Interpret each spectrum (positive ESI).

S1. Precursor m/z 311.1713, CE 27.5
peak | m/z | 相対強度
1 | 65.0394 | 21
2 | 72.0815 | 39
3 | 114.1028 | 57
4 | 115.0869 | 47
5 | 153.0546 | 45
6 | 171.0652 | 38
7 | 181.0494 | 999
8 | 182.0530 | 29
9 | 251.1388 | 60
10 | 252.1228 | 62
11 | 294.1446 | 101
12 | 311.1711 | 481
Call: Ion C14H23N4O4+, likely [M+H]+ of C14H22N4O4; structure open. Confidence 0.97.
Structure candidates for C14H22N4O4 [M+H]+, most likely first: COc1cc(C(=O)NCCCCN=C(N)N)cc(OC)c1O, p=42%; none of these, p=58%
Peak assignments: 114.1028 C5H12N3+; 115.0869 C5H11N2O+; 153.0546 C8H9O3+; 181.0494 C9H9O4+; 251.1388 C13H19N2O3+ (CH4N2O lost); 252.1228 C13H18NO4+ (CH5N3 lost); 294.1446 C14H20N3O4+ (NH3 lost); 311.1711 C14H23N4O4+ precursor

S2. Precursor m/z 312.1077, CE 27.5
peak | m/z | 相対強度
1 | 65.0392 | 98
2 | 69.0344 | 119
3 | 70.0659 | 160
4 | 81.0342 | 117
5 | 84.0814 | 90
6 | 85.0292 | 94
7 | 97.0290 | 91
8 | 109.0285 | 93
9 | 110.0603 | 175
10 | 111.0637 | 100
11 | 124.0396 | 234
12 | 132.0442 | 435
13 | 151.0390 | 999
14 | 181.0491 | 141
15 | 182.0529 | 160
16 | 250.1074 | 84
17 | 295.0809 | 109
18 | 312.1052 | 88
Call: Ion formula C14H18NO7+; adduct and structure open. Confidence 1.00.
Peak assignments: 65.0392 C5H5+; 69.0344 C4H5O+; 70.0659 C4H8N+; 81.0342 C5H5O+; 84.0814 C5H10N+; 85.0292 C4H5O2+; 97.0290 C5H5O2+; 109.0285 C6H5O2+; 110.0603 C6H8NO+; 124.0396 C6H6NO2+; 132.0442 C8H6NO+; 151.0390 C8H7O3+; 181.0491 C9H9O4+; 250.1074 C13H16NO4+ (CH2O3 lost); 295.0809 C14H15O7+ (NH3 lost); 312.1052 C14H18NO7+ precursor

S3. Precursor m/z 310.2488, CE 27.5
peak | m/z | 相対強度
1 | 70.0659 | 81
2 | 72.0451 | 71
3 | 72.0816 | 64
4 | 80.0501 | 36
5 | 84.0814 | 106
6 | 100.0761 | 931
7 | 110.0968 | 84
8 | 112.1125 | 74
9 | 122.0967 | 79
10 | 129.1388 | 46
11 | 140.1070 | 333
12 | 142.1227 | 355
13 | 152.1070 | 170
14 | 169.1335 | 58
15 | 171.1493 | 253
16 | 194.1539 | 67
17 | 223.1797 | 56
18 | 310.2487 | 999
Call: Ion C17H32N3O2+, likely [M+H]+ of C17H31N3O2; structure open. Confidence 0.96.
Structure candidates for C17H31N3O2 [M+H]+, most likely first: CCC(O)C1CC=CC2CC(=O)NCCCNCCCCN21, p=10%; Palustrine, CCC(O)C1CC=CC2CC(O)=NCCCCNCCCN21, p=5%; none of these, p=85%
Peak assignments: 70.0659 C4H8N+; 72.0451 C3H6NO+; 72.0816 C4H10N+; 84.0814 C5H10N+; 100.0761 C5H10NO+; 110.0968 C7H12N+; 112.1125 C7H14N+; 122.0967 C8H12N+; 129.1388 C7H17N2+; 140.1070 C8H14NO+; 142.1227 C8H16NO+; 152.1070 C9H14NO+; 169.1335 C9H17N2O+; 171.1493 C9H19N2O+; 194.1539 C12H20NO+; 310.2487 C17H32N3O2+ precursor

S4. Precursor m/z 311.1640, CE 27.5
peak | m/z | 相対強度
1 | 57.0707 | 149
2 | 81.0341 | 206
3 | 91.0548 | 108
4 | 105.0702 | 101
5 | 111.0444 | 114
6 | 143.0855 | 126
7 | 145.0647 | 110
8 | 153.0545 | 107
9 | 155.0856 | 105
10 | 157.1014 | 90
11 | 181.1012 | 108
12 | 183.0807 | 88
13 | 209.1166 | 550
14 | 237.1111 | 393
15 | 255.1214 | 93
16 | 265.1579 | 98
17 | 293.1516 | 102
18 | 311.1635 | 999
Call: Ion formula C20H23O3+; adduct and structure open. Confidence 0.99.
Peak assignments: 57.0707 C4H9+; 81.0341 C5H5O+; 91.0548 C7H7+; 105.0702 C8H9+; 111.0444 C6H7O2+; 143.0855 C11H11+; 145.0647 C10H9O+; 153.0545 C8H9O3+; 155.0856 C12H11+; 157.1014 C12H13+; 181.1012 C14H13+; 183.0807 C13H11O+; 209.1166 C12H17O3+; 311.1635 C20H23O3+ precursor

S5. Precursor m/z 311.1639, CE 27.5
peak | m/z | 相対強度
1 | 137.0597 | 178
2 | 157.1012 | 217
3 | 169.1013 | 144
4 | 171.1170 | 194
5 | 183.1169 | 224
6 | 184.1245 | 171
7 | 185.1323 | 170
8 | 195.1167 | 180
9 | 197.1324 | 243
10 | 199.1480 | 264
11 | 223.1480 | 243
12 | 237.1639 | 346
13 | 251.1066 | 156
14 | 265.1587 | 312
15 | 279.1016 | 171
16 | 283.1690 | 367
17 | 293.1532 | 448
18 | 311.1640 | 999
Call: Ion formula C20H23O3+; adduct and structure open. Confidence 1.00.
Peak assignments: 137.0597 C8H9O2+; 157.1012 C12H13+; 169.1013 C13H13+; 171.1170 C13H15+; 183.1169 C14H15+; 184.1245 C14H16+•; 185.1323 C14H17+; 195.1167 C15H15+; 197.1324 C15H17+; 199.1480 C15H19+; 223.1480 C17H19+ (C3H4O3 lost); 237.1639 C18H21+ (C2H2O3 lost); 251.1066 C17H15O2+ (C3H8O lost); 265.1587 C19H21O+ (CH2O2 lost); 283.1690 C19H23O2+ (CO lost); 293.1532 C20H21O2+ (H2O lost); 311.1640 C20H23O3+ precursor

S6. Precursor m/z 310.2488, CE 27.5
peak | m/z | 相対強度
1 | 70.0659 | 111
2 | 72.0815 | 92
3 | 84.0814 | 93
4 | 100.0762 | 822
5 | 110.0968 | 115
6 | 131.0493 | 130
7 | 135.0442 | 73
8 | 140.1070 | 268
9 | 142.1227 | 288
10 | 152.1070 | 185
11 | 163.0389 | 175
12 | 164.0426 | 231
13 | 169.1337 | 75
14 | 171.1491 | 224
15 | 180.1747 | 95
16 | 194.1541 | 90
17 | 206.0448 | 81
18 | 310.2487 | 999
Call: Ion C17H32N3O2+, likely [M+H]+ of C17H31N3O2; structure open. Confidence 0.91.
Structure candidates for C17H31N3O2 [M+H]+, most likely first: CCC(O)C1CC=CC2CC(=O)NCCCNCCCCN21, p=10%; Palustrine, CCC(O)C1CC=CC2CC(O)=NCCCCNCCCN21, p=5%; none of these, p=85%
Peak assignments: 70.0659 C4H8N+; 72.0815 C4H10N+; 84.0814 C5H10N+; 100.0762 C5H10NO+; 110.0968 C7H12N+; 131.0493 C9H7O+; 135.0442 C8H7O2+; 140.1070 C8H14NO+; 142.1227 C8H16NO+; 152.1070 C9H14NO+; 169.1337 C9H17N2O+; 171.1491 C9H19N2O+; 180.1747 C12H22N+; 194.1541 C12H20NO+; 310.2487 C17H32N3O2+ precursor

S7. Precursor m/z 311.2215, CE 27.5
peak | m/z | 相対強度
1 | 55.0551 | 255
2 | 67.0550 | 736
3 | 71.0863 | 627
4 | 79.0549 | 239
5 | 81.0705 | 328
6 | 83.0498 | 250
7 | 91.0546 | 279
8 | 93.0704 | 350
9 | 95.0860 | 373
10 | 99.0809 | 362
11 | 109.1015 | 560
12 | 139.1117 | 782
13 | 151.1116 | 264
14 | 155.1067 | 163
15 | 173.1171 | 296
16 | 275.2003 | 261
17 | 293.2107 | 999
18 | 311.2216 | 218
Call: Ion formula C18H31O4+; adduct and structure open. Confidence 1.00.
Peak assignments: 55.0551 C4H7+; 67.0550 C5H7+; 71.0863 C5H11+; 79.0549 C6H7+; 81.0705 C6H9+; 83.0498 C5H7O+; 91.0546 C7H7+; 93.0704 C7H9+; 95.0860 C7H11+; 99.0809 C6H11O+; 109.1015 C8H13+; 139.1117 C9H15O+; 151.1116 C10H15O+; 155.1067 C9H15O2+; 173.1171 C9H17O3+; 275.2003 C18H27O2+ (2 H2O lost); 293.2107 C18H29O3+ (H2O lost); 311.2216 C18H31O4+ precursor

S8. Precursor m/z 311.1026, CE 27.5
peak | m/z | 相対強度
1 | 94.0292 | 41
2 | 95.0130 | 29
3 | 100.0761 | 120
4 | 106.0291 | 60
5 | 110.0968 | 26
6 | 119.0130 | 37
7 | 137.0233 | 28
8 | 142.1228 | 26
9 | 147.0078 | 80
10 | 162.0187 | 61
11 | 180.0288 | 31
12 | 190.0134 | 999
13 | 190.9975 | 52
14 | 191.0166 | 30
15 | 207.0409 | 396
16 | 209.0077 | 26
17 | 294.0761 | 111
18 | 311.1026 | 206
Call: Ion C17H15N2O4+, likely [M+H]+ of C17H14N2O4; structure open. Confidence 0.84.
Peak assignments: 94.0292 C5H4NO+; 106.0291 C6H4NO+; 207.0409 C9H7N2O4+; 294.0761 C17H12NO4+ (NH3 lost); 311.1026 C17H15N2O4+ precursor

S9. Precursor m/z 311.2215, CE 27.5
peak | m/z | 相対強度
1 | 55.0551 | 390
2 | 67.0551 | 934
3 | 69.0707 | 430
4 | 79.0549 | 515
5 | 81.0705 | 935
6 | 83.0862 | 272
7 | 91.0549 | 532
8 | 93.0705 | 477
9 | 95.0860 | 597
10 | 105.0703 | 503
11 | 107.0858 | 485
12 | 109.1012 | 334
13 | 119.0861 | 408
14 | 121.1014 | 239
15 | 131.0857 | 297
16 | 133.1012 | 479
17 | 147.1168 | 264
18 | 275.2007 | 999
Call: Ion formula C18H31O4+; adduct and structure open. Class: Fatty Acyls. Confidence 1.00.
Peak assignments: 55.0551 C4H7+; 67.0551 C5H7+; 69.0707 C5H9+; 79.0549 C6H7+; 81.0705 C6H9+; 83.0862 C6H11+; 91.0549 C7H7+; 93.0705 C7H9+; 95.0860 C7H11+; 105.0703 C8H9+; 107.0858 C8H11+; 109.1012 C8H13+; 119.0861 C9H11+; 121.1014 C9H13+; 131.0857 C10H11+; 133.1012 C10H13+; 147.1168 C11H15+; 275.2007 C18H27O2+ (2 H2O lost)

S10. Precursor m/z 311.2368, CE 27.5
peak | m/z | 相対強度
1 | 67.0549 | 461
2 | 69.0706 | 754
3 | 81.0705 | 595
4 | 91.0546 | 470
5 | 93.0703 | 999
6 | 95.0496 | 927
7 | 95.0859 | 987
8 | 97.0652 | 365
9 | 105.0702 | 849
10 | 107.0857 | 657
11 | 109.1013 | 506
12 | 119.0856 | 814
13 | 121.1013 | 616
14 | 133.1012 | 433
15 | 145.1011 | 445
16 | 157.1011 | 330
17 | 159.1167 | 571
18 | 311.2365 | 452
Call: Ion formula C22H31O+; adduct and structure open. Confidence 0.99.
Peak assignments: 67.0549 C5H7+; 69.0706 C5H9+; 81.0705 C6H9+; 91.0546 C7H7+; 93.0703 C7H9+; 95.0496 C6H7O+; 95.0859 C7H11+; 97.0652 C6H9O+; 105.0702 C8H9+; 107.0857 C8H11+; 109.1013 C8H13+; 119.0856 C9H11+; 121.1013 C9H13+; 133.1012 C10H13+; 145.1011 C11H13+; 157.1011 C12H13+; 159.1167 C12H15+; 311.2365 C22H31O+ precursor

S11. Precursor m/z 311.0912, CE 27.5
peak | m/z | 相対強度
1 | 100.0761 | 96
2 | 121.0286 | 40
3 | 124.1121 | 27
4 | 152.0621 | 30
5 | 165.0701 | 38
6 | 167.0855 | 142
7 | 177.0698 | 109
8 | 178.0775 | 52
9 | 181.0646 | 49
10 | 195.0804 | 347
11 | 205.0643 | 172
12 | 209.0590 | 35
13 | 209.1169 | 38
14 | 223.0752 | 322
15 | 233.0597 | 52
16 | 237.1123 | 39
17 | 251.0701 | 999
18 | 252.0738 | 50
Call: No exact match. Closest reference: Pulvinic acid dilactone, O=C1OC2=C(c3ccccc3)C(=O)OC2=C1c1ccccc1 ([M+CH3OH+H]+ 323.0914), shifted by -12.0000 (-C). Formula C17H10O4, [M+CH3OH+H]+. The formula is firmer than the structure.
Peak assignments: 167.0855 C13H11+; 177.0698 C14H9+; 195.0804 C14H11O+; 205.0643 C15H9O+; 223.0752 C15H11O2+ (C3H4O3 lost); 233.0597 C16H9O2+ (C2H6O3 lost); 251.0701 C16H11O3+ (C2H4O2 lost)

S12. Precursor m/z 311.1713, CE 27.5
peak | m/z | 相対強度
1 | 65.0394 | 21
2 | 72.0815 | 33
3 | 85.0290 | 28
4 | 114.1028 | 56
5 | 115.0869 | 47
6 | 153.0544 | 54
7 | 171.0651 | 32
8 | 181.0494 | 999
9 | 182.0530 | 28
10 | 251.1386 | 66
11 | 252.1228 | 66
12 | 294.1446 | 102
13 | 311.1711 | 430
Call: Ion C14H23N4O4+, likely [M+H]+ of C14H22N4O4; structure open. Confidence 0.97.
Structure candidates for C14H22N4O4 [M+H]+, most likely first: COc1cc(C(=O)NCCCCN=C(N)N)cc(OC)c1O, p=42%; none of these, p=58%
Peak assignments: 114.1028 C5H12N3+; 115.0869 C5H11N2O+; 153.0544 C8H9O3+; 181.0494 C9H9O4+; 251.1386 C13H19N2O3+ (CH4N2O lost); 252.1228 C13H18NO4+ (CH5N3 lost); 294.1446 C14H20N3O4+ (NH3 lost); 311.1711 C14H23N4O4+ precursor

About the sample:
Study organism: Scutellaria barbata
Mass spectrometer: Q Exactive
Dataset: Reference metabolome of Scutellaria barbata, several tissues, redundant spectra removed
